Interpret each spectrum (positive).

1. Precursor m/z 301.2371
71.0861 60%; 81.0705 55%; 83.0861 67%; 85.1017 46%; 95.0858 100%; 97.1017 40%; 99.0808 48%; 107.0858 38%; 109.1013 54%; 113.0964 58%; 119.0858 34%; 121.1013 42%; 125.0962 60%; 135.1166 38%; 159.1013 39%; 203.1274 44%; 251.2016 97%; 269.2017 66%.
C17H33O4+; most likely C17H32O4 as [M+H]+. No structure assigned. Confidence 0.95. Elutes at 582 s.
Annotated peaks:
  251.2016 C16H27O2+ (loss of CH6O2)
  203.1274 C10H19O4+ (loss of C7H14)
  159.1013 C8H15O3+ (loss of C9H18O)
  135.1166 C10H15+ (loss of C7H18O4)
  125.0962 C8H13O+ (loss of C9H20O3)
  121.1013 C9H13+ (loss of C8H20O4)
  119.0858 C9H11+ (loss of C8H22O4)
  113.0964 C7H13O+ (loss of C10H20O3)
  109.1013 C8H13+ (loss of C9H20O4)
  107.0858 C8H11+ (loss of C9H22O4)
  99.0808 C6H11O+
  97.1017 C7H13+
  95.0858 C7H11+
  85.1017 C6H13+
  83.0861 C6H11+
  81.0705 C6H9+
  71.0861 C5H11+

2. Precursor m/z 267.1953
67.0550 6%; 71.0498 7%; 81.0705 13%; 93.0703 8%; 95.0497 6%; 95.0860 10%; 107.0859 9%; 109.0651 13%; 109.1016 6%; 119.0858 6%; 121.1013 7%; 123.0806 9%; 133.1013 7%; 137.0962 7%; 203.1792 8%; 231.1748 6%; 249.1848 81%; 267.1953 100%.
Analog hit: FA 18:2;O3 | [M+H-2H2O]+ | delta -26.0157 | -C2H2. Ion formula C16H27O3+. The formula is firmer than the structure. Elutes at 582 s.
Annotated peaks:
  267.1953 C16H27O3+ precursor
  249.1848 C16H25O2+ (loss of H2O)
  231.1748 C16H23O+ (loss of 2 H2O)
  203.1792 C15H23+ (loss of CH2O2 + H2O)
  137.0962 C9H13O+ (loss of C7H14O2)
  133.1013 C10H13+ (loss of C6H14O3)
  123.0806 C8H11O+ (loss of C8H16O2)
  121.1013 C9H13+ (loss of C7H14O3)
  119.0858 C9H11+ (loss of C7H16O3)
  109.1016 C8H13+ (loss of C8H14O3)
  109.0651 C7H9O+ (loss of C9H18O2)
  107.0859 C8H11+ (loss of C8H16O3)
  95.0860 C7H11+ (loss of C9H16O3)
  95.0497 C6H7O+ (loss of C10H20O2)
  93.0703 C7H9+ (loss of C9H18O3)
  81.0705 C6H9+ (loss of C10H18O3)
  71.0498 C4H7O+ (loss of C12H20O2)
  67.0550 C5H7+

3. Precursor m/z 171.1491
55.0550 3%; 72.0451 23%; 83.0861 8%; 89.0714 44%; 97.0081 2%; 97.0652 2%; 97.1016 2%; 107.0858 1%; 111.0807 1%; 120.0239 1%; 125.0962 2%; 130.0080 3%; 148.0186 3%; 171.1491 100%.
C9H19N2O+; most likely C9H18N2O as [M+H]+. No structure assigned. Confidence 0.92. Elutes at 579 s.
Possible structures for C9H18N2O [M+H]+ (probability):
  3-Cyclohexyl-1,1-dimethylurea, CN(C)C(=O)NC1CCCCC1, p=25%
  other, p=75%
Annotated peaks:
  171.1491 C9H19N2O+ precursor
  97.1016 C7H13+ (loss of C2H6N2O)
  97.0652 C6H9O+ (loss of C3H10N2)
  89.0714 C3H9N2O+ (loss of C6H10)
  83.0861 C6H11+ (loss of C3H8N2O)
  72.0451 C3H6NO+ (loss of C6H13N)
  55.0550 C4H7+ (loss of C5H12N2O)

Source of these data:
Source given for the study: Synechococcus and Environmental
Instrument: Q-Exactive HF
Preparation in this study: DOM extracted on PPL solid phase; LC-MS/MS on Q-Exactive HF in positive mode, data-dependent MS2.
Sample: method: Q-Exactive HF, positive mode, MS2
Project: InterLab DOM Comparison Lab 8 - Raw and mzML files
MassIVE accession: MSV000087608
